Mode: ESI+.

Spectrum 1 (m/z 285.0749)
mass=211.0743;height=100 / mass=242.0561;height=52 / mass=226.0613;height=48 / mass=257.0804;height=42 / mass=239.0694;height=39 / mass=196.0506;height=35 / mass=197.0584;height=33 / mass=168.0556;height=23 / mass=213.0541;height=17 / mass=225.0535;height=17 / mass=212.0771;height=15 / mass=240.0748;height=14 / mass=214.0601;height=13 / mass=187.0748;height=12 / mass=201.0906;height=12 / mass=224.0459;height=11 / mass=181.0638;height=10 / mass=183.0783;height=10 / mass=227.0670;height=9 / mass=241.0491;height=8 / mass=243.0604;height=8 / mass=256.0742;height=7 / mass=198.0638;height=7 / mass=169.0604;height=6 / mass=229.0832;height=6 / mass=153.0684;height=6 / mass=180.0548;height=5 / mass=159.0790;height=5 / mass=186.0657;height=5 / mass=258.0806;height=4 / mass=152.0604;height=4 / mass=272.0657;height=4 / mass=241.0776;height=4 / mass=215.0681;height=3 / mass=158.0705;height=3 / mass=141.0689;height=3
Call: Ion C16H13O5+, likely [M+H]+ of C16H12O5; structure open. Estimated probability 0.86. Retention 4.0 min.
Annotated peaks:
242.0561 = C14H10O4+•
229.0832 = C14H13O3+ (loss of C2O2)
226.0613 = C14H10O3+•
214.0601 = C13H10O3+•
211.0743 = C14H11O2+ (loss of C2H2O3)
197.0584 = C13H9O2+ (loss of C3H4O3)
196.0506 = C13H8O2+•
183.0783 = C13H11O+
181.0638 = C13H9O+
168.0556 = C12H8O+•
153.0684 = C12H9+

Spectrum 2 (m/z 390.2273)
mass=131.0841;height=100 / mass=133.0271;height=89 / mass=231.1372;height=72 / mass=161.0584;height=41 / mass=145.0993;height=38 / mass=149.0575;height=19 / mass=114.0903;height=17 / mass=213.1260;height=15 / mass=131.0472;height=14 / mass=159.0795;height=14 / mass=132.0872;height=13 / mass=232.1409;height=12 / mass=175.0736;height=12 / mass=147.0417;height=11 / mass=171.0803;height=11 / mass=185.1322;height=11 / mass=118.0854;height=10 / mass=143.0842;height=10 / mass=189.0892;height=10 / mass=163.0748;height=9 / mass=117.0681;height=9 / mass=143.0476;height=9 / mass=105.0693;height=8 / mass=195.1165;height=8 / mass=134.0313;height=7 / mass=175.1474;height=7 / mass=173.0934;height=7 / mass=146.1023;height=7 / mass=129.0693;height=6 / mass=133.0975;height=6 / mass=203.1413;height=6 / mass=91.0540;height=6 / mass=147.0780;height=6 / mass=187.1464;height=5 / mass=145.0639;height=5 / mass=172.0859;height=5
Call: Ion formula C22H32NO5+; adduct and structure open. Estimated probability 1.00. Retention 4.1 min.
Annotated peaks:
213.1260 = C15H17O+
203.1413 = C14H19O+
189.0892 = C12H13O2+
187.1464 = C14H19+
175.1474 = C13H19+
175.0736 = C11H11O2+
161.0584 = C10H9O2+
159.0795 = C11H11O+
149.0575 = C9H9O2+
147.0417 = C9H7O2+
145.0993 = C11H13+
145.0639 = C10H9O+
143.0842 = C11H11+
143.0476 = C10H7O+
133.0271 = C8H5O2+
131.0841 = C10H11+
131.0472 = C9H7O+
129.0693 = C10H9+
118.0854 = C5H12NO2+
117.0681 = C9H9+
114.0903 = C6H12NO+
105.0693 = C8H9+
91.0540 = C7H7+

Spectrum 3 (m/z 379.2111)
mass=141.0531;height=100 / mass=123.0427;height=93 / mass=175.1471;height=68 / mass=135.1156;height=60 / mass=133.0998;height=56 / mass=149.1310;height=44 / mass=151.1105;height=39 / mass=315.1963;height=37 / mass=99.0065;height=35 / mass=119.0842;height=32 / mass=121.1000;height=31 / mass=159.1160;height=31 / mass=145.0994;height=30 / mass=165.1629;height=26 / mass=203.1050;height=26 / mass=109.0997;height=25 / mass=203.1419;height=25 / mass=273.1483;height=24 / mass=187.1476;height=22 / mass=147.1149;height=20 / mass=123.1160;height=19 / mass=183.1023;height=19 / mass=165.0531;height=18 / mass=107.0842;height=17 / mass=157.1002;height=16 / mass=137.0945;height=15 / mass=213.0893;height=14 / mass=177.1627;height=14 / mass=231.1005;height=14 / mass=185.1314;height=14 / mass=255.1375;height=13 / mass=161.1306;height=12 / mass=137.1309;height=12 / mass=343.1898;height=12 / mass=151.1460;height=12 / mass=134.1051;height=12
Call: Ion C21H31O6+, likely [M+H]+ of C21H30O6; structure open. Estimated probability 0.91. Retention 3.4 min.
Annotated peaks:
203.1419 = C14H19O+
203.1050 = C13H15O2+
185.1314 = C14H17+
177.1627 = C13H21+
175.1471 = C13H19+
165.1629 = C12H21+
165.0531 = C9H9O3+
161.1306 = C12H17+
159.1160 = C12H15+
157.1002 = C12H13+
151.1460 = C11H19+
151.1105 = C10H15O+
149.1310 = C11H17+
147.1149 = C11H15+
145.0994 = C11H13+
141.0531 = C7H9O3+
137.1309 = C10H17+
137.0945 = C9H13O+
135.1156 = C10H15+
133.0998 = C10H13+
123.1160 = C9H15+
121.1000 = C9H13+
119.0842 = C9H11+
109.0997 = C8H13+
107.0842 = C8H11+
99.0065 = C4H3O3+
Candidates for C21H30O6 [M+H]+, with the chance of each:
C=CC1(C)C(C(C)(C)C(=O)O)CC(O)C2(C)OC3=C(CC12)C(=O)CC(C)O3 (9%)
C=CC1(C)C2CC3=C(OC(C)CC3=O)OC2(C)CCC1(O)C(C)(C)C(=O)O (8%)
something else (83%)

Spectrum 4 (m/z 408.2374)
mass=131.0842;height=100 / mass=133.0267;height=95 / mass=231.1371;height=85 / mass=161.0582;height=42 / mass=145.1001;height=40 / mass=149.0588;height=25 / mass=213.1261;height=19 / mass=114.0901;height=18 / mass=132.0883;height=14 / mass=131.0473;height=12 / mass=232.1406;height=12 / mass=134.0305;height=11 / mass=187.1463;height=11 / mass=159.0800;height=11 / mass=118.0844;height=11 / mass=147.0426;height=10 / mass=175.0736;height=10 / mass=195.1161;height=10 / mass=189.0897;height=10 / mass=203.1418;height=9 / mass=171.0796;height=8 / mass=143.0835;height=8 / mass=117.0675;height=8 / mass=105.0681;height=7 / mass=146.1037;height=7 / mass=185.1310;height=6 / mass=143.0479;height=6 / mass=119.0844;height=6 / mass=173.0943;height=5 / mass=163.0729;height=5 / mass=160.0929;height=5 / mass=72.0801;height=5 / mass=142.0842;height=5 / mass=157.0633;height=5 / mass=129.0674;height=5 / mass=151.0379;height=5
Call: Neutral formula C22H33NO6 ([M+H]+); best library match Berkedrimane B, SMILES CC(=O)NC(C(=O)OC1CCC(C)(C)C2CC=C3C(=O)OCC3(O)C12C)C(C)C. Retention 4.1 min.
Annotated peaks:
213.1261 = C15H17O+
203.1418 = C14H19O+
189.0897 = C12H13O2+
187.1463 = C14H19+
185.1310 = C14H17+
175.0736 = C11H11O2+
173.0943 = C12H13O+
171.0796 = C12H11O+
163.0729 = C10H11O2+
161.0582 = C10H9O2+
157.0633 = C11H9O+
149.0588 = C9H9O2+
147.0426 = C9H7O2+
145.1001 = C11H13+
143.0835 = C11H11+
143.0479 = C10H7O+
142.0842 = C7H12NO2+ from *C(=O)C(NC(C)=O)C(C)C
133.0267 = C8H5O2+
131.0842 = C10H11+
131.0473 = C9H7O+
119.0844 = C9H11+
118.0844 = C5H12NO2+
114.0901 = C6H12NO+ from *C(NC(C)=O)C(C)C
105.0681 = C8H9+
72.0801 = C4H10N+ valine immonium

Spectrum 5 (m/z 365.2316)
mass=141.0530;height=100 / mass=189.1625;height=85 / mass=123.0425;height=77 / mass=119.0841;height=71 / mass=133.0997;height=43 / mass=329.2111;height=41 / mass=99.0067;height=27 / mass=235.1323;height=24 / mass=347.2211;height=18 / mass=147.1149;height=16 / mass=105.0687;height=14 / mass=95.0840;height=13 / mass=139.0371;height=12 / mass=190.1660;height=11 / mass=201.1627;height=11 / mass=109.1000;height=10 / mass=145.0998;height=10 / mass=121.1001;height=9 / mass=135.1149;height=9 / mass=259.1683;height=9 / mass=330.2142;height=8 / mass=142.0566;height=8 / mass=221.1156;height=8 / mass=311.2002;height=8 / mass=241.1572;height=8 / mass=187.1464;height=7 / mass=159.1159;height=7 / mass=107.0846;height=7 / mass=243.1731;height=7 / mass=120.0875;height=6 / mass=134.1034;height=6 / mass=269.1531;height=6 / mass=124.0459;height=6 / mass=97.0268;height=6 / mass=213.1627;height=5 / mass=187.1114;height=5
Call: Ion C21H33O5+, likely [M+H]+ of C21H32O5; structure open. Class: Naphthopyrans. Estimated probability 0.96. Retention 4.0 min.
Annotated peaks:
243.1731 = C17H23O+
221.1156 = C13H17O3+
213.1627 = C16H21+
201.1627 = C15H21+
189.1625 = C14H21+
187.1464 = C14H19+
159.1159 = C12H15+
147.1149 = C11H15+
145.0998 = C11H13+
141.0530 = C7H9O3+
139.0371 = C7H7O3+
135.1149 = C10H15+
133.0997 = C10H13+
121.1001 = C9H13+
119.0841 = C9H11+
109.1000 = C8H13+
107.0846 = C8H11+
105.0687 = C8H9+
99.0067 = C4H3O3+
97.0268 = C5H5O2+
95.0840 = C7H11+
Candidates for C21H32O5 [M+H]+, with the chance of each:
Talarolutin B, CC1CC(=O)C2=C(O1)OC1(C)CCC3C(C)(C)C(O)CC(O)C3(C)C1C2 (31%)
CC1CC(=O)C2=C(O1)OC1(C)C(O)CC3C(C)(C)C(O)CCC3(C)C1C2 (20%)
something else (49%)

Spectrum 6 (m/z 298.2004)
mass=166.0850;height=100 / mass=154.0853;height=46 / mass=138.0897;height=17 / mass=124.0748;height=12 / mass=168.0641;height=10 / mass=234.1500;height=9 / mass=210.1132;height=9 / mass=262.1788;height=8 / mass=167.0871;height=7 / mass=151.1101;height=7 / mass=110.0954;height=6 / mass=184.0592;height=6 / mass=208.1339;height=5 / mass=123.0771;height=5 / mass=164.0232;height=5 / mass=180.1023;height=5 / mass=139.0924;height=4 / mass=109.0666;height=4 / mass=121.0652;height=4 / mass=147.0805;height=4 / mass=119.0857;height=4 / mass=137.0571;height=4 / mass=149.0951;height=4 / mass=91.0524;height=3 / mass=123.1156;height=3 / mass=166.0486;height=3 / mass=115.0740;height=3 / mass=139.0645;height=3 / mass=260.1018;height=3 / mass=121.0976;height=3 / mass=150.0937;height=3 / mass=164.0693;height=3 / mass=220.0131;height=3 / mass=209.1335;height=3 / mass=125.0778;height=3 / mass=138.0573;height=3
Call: Ion formula C16H28NO4+; adduct and structure open. Estimated probability 0.99. Retention 3.4 min.
Annotated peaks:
262.1788 = C16H24NO2+ (loss of 2 H2O)
184.0592 = C8H10NO4+
168.0641 = C8H10NO3+
166.0850 = C9H12NO2+
154.0853 = C8H12NO2+
151.1101 = C10H15O+
138.0897 = C8H12NO+
124.0748 = C7H10NO+
110.0954 = C7H12N+

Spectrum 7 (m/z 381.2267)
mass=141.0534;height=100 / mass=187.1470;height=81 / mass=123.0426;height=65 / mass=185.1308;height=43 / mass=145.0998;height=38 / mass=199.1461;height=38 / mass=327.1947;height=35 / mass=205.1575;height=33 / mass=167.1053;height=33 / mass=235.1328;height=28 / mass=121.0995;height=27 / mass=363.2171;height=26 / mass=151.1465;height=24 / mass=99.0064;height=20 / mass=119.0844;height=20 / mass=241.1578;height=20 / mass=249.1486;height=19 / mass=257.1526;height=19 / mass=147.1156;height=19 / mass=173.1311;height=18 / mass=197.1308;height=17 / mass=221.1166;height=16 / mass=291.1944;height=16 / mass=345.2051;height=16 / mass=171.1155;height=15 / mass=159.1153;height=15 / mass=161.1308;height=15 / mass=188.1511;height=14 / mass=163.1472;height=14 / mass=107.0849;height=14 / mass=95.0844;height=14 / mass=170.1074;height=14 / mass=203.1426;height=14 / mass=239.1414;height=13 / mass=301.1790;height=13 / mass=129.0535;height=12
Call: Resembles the [M+H]+ spectrum of a known compound (CC1CC(=O)C2=C(O1)OC1(C)CCC3(O)C(C)(C)CCC(=O)C3(C)C1C2, m/z 363.2166); the precursor differs by +H2O. That gives C21H33O6+. Treat the relationship as a lead only. Retention 3.6 min.
Annotated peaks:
205.1575 = C14H21O+
199.1461 = C15H19+
187.1470 = C14H19+
173.1311 = C13H17+
171.1155 = C13H15+
167.1053 = C10H15O2+
163.1472 = C12H19+
161.1308 = C12H17+
159.1153 = C12H15+
147.1156 = C11H15+
145.0998 = C11H13+
141.0534 = C7H9O3+
121.0995 = C9H13+
119.0844 = C9H11+
107.0849 = C8H11+
99.0064 = C4H3O3+

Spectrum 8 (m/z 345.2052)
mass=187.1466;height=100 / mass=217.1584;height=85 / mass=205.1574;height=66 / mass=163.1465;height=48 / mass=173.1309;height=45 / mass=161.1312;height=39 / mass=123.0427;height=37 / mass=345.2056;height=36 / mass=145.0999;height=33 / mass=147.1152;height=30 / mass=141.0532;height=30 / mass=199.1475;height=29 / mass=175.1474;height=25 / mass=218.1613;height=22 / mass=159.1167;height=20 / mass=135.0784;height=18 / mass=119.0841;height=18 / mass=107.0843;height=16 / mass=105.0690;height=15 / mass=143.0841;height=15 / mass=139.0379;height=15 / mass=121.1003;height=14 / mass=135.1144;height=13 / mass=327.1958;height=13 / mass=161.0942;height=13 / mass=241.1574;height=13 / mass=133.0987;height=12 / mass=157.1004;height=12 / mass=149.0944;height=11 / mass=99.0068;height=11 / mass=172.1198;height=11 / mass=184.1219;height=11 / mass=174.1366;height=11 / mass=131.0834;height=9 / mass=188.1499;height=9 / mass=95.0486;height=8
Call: Ion formula C21H29O4+; adduct and structure open. Estimated probability 0.99. Retention 4.5 min.
Annotated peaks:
345.2056 = C21H29O4+ precursor
241.1574 = C17H21O+
205.1574 = C14H21O+
187.1466 = C14H19+
184.1219 = C14H16+•
175.1474 = C13H19+
173.1309 = C13H17+
163.1465 = C12H19+
161.1312 = C12H17+
161.0942 = C11H13O+
157.1004 = C12H13+
149.0944 = C10H13O+
147.1152 = C11H15+
145.0999 = C11H13+
143.0841 = C11H11+
141.0532 = C7H9O3+
139.0379 = C7H7O3+
135.0784 = C9H11O+
131.0834 = C10H11+
121.1003 = C9H13+
119.0841 = C9H11+
107.0843 = C8H11+
105.0690 = C8H9+
99.0068 = C4H3O3+
95.0486 = C6H7O+

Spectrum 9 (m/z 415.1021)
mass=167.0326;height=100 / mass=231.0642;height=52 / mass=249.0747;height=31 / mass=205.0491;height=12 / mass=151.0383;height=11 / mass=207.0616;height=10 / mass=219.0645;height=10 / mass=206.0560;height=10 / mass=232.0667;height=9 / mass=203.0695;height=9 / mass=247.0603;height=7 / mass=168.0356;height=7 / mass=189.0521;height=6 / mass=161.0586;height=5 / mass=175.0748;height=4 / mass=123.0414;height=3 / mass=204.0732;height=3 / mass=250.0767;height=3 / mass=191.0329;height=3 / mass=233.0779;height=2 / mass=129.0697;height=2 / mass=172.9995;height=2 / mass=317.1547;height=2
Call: Ion formula C21H19O9+; adduct and structure open. Estimated probability 0.96. Retention 3.4 min.
Annotated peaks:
189.0521 = C11H9O3+
167.0326 = C8H7O4+
161.0586 = C10H9O2+
151.0383 = C8H7O3+

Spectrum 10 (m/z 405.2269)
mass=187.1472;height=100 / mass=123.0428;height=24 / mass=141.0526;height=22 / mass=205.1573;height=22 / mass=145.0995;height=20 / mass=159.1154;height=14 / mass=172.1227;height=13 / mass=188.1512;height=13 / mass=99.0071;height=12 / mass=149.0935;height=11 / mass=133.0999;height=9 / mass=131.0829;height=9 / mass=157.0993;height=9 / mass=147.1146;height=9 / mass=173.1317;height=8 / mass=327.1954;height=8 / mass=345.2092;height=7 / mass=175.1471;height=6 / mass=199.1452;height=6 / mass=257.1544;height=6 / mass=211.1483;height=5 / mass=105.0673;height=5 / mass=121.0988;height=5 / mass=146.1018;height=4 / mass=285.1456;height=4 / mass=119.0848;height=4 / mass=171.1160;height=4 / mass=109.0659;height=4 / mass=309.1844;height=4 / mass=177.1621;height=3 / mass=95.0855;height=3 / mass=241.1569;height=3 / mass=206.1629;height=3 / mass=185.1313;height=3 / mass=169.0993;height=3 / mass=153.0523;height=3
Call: Ion C23H33O6+, likely [M+H]+ of C23H32O6; structure open. Estimated probability 0.94. Retention 4.5 min.
Annotated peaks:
285.1456 = C18H21O3+
205.1573 = C14H21O+
199.1452 = C15H19+
187.1472 = C14H19+
175.1471 = C13H19+
173.1317 = C13H17+
172.1227 = C13H16+•
159.1154 = C12H15+
157.0993 = C12H13+
147.1146 = C11H15+
145.0995 = C11H13+
141.0526 = C7H9O3+
133.0999 = C10H13+
119.0848 = C9H11+
99.0071 = C4H3O3+
Candidates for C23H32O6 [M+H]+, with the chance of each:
CC(=O)OC1CC(=O)C2(C)C3CC4=C(OC(C)CC4=O)OC3(C)CCC2C1(C)C (43%)
something else (57%)

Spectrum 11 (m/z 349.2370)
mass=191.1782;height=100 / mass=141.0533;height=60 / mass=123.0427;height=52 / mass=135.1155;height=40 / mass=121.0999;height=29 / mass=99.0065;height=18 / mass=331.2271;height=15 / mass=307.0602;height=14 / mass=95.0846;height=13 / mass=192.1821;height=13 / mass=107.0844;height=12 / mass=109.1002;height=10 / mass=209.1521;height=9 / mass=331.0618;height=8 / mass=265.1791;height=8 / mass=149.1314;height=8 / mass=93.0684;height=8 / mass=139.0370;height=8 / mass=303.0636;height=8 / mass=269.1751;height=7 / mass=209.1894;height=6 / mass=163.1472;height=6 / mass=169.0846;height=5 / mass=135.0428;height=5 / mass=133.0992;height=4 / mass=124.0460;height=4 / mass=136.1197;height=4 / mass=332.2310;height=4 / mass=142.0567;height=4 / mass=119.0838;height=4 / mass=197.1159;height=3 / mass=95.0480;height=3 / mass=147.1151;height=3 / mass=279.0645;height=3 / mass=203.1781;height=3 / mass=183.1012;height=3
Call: Ion formula C21H33O4+; adduct and structure open. Estimated probability 1.00. Retention 4.3 min.
Annotated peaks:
209.1521 = C13H21O2+
191.1782 = C14H23+
169.0846 = C9H13O3+
163.1472 = C12H19+
149.1314 = C11H17+
141.0533 = C7H9O3+
139.0370 = C7H7O3+
135.1155 = C10H15+
135.0428 = C8H7O2+
133.0992 = C10H13+
121.0999 = C9H13+
109.1002 = C8H13+
107.0844 = C8H11+
99.0065 = C4H3O3+
95.0846 = C7H11+
93.0684 = C7H9+

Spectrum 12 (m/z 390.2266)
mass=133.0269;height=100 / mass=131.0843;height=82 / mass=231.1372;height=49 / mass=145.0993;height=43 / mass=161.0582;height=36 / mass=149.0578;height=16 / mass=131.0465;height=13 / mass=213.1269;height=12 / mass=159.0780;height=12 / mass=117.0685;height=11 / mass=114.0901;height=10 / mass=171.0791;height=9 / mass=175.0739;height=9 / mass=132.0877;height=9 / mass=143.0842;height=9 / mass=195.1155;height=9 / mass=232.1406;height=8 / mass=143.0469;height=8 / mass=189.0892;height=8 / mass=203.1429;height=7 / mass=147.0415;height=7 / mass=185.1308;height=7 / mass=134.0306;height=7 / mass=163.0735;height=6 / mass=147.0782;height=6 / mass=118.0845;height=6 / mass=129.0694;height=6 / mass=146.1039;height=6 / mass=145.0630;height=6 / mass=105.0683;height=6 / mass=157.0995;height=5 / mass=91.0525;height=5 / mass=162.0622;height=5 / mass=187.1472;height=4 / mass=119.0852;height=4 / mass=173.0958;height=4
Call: Ion formula C22H32NO5+; adduct and structure open. Class: Naphthofurans. Estimated probability 1.00. Retention 4.4 min.
Annotated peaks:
195.1155 = C15H15+
189.0892 = C12H13O2+
187.1472 = C14H19+
185.1308 = C14H17+
175.0739 = C11H11O2+
171.0791 = C12H11O+
163.0735 = C10H11O2+
161.0582 = C10H9O2+
159.0780 = C11H11O+
157.0995 = C12H13+
149.0578 = C9H9O2+
147.0782 = C10H11O+
145.0993 = C11H13+
145.0630 = C10H9O+
143.0842 = C11H11+
143.0469 = C10H7O+
133.0269 = C8H5O2+
131.0843 = C10H11+
129.0694 = C10H9+
119.0852 = C9H11+
118.0845 = C5H12NO2+
117.0685 = C9H9+
114.0901 = C6H12NO+
105.0683 = C8H9+
91.0525 = C7H7+

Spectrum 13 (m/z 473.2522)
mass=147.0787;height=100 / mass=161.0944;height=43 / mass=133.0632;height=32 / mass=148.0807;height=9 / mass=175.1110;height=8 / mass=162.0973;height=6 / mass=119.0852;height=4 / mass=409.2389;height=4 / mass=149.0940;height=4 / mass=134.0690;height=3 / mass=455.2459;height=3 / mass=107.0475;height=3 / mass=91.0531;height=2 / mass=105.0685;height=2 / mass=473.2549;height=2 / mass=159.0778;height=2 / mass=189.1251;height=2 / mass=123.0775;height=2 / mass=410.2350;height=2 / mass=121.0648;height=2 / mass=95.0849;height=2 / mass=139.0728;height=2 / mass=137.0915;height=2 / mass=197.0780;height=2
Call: Ion formula C27H37O7+; adduct and structure open. Estimated probability 0.96. Retention 4.8 min.
Annotated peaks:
175.1110 = C12H15O+
161.0944 = C11H13O+
147.0787 = C10H11O+
133.0632 = C9H9O+
Candidates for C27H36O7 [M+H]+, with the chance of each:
CCCC1OC2CC3C4CCC5=CC(=O)C=CC5(C)C4C(O)CC3(C)C2(C(=O)COC(C)=O)O1 (22%)
something else (78%)

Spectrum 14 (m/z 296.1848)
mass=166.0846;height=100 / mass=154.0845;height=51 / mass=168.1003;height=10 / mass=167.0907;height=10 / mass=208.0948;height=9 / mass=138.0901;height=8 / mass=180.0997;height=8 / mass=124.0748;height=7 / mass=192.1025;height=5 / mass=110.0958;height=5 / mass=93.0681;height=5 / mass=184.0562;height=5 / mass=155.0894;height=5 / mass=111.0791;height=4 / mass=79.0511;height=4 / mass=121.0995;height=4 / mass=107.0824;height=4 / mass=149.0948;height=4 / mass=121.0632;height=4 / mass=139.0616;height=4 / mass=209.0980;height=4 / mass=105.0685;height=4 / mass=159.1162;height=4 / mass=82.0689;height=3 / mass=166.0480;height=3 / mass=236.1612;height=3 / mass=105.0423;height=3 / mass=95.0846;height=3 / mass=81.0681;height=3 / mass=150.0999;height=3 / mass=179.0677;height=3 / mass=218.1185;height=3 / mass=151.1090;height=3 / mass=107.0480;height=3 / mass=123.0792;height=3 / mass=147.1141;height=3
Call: Ion formula C16H26NO4+; adduct and structure open. Estimated probability 1.00. Retention 3.3 min.
Annotated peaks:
208.0948 = C11H14NO3+ (loss of C5H12O)
180.0997 = C10H14NO2+
168.1003 = C9H14NO2+
166.0846 = C9H12NO2+
154.0845 = C8H12NO2+
149.0948 = C10H13O+
138.0901 = C8H12NO+
124.0748 = C7H10NO+
121.0995 = C9H13+
121.0632 = C8H9O+
111.0791 = C7H11O+
110.0958 = C7H12N+
93.0681 = C7H9+

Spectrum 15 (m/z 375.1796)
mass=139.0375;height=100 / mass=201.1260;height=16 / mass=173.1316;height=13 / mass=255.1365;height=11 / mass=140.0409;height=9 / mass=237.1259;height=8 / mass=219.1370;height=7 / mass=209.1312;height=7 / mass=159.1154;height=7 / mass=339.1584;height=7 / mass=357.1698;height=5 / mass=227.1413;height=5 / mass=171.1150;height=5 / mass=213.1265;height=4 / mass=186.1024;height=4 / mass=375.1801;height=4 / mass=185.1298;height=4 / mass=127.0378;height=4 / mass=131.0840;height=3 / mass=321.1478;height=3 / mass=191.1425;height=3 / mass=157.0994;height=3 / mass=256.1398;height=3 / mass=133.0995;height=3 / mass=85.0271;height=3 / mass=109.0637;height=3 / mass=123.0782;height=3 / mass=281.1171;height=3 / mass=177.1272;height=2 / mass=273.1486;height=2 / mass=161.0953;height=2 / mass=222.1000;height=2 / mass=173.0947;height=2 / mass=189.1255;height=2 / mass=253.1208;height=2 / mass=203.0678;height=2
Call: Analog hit: 8-hydroxy-2,7,7,11,15-pentamethyl-5,12,16-trioxapentacyclo[9.8.0.0,.0,.0,]nonadec-13(18)-ene-3,17-dione | CC1CC2=C(CC3C(C)(CCC4(O)C(C)(C)C5OC5C(=O)C34C)O2)C(=O)O1 | [M+H]+ | delta -2.0157 | -H2. Formula C21H26O6, [M+H]+. Likely change: two fewer hydrogens (one more ring or double bond). Treat the relationship as a lead only. Retention 3.7 min.
Annotated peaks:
375.1801 = C21H27O6+ precursor
255.1365 = C17H19O2+
253.1208 = C17H17O2+
237.1259 = C17H17O+
227.1413 = C16H19O+
209.1312 = C16H17+
201.1260 = C14H17O+
189.1255 = C13H17O+
185.1298 = C14H17+
173.1316 = C13H17+
171.1150 = C13H15+
161.0953 = C11H13O+
159.1154 = C12H15+
157.0994 = C12H13+
139.0375 = C7H7O3+
133.0995 = C10H13+
131.0840 = C10H11+
109.0637 = C7H9O+

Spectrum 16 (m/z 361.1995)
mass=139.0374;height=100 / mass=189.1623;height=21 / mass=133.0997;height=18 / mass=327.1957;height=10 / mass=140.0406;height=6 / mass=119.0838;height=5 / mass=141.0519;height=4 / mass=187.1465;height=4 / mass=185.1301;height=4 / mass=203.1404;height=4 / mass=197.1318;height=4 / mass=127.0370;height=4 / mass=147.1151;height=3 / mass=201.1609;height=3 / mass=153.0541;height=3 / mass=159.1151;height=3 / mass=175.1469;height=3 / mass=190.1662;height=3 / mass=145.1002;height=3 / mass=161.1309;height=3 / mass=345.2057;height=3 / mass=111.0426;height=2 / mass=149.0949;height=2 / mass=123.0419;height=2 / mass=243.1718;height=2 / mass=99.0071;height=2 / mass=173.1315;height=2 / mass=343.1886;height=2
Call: Ion C21H29O5+, likely [M+H]+ of C21H28O5; structure open. Estimated probability 0.96. Retention 4.0 min.
Annotated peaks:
203.1404 = C14H19O+
189.1623 = C14H21+
187.1465 = C14H19+
185.1301 = C14H17+
139.0374 = C7H7O3+
133.0997 = C10H13+
119.0838 = C9H11+
Candidates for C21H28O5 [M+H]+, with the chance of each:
Cc1cc(=O)c2c(o1)OC1(C)CCC3C(C)(C)C(O)CC(=O)C3(C)C1C2 (15%)
something else (85%)

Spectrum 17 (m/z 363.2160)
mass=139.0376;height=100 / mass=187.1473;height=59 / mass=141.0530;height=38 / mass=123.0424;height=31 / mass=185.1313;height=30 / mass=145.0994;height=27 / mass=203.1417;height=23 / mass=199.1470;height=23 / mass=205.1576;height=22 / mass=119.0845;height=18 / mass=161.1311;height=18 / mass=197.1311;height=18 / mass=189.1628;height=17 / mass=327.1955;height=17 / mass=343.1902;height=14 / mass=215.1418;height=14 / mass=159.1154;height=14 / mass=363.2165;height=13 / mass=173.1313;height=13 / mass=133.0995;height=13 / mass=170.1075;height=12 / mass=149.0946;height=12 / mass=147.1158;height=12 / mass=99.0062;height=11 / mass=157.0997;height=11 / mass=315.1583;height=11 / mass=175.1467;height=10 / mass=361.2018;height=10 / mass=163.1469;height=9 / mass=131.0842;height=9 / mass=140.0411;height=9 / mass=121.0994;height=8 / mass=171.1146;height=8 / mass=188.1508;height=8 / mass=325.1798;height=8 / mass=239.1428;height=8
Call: Ion formula C21H31O5+; adduct and structure open. Estimated probability 1.00. Retention 3.9 min.
Annotated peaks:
363.2165 = C21H31O5+ precursor
215.1418 = C15H19O+
205.1576 = C14H21O+
203.1417 = C14H19O+
199.1470 = C15H19+
197.1311 = C15H17+
189.1628 = C14H21+
187.1473 = C14H19+
185.1313 = C14H17+
175.1467 = C13H19+
173.1313 = C13H17+
171.1146 = C13H15+
170.1075 = C13H14+•
163.1469 = C12H19+
161.1311 = C12H17+
159.1154 = C12H15+
157.0997 = C12H13+
149.0946 = C10H13O+
147.1158 = C11H15+
145.0994 = C11H13+
141.0530 = C7H9O3+
139.0376 = C7H7O3+
133.0995 = C10H13+
131.0842 = C10H11+
121.0994 = C9H13+
119.0845 = C9H11+
99.0062 = C4H3O3+

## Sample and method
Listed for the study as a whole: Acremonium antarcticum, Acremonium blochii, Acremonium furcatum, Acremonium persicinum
Instrument: impact HD
Preparation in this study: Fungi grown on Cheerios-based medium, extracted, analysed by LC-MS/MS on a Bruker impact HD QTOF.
Method: LC-MS/MS, Bruker impact HD
Medium: Cheerios-based medium
Study: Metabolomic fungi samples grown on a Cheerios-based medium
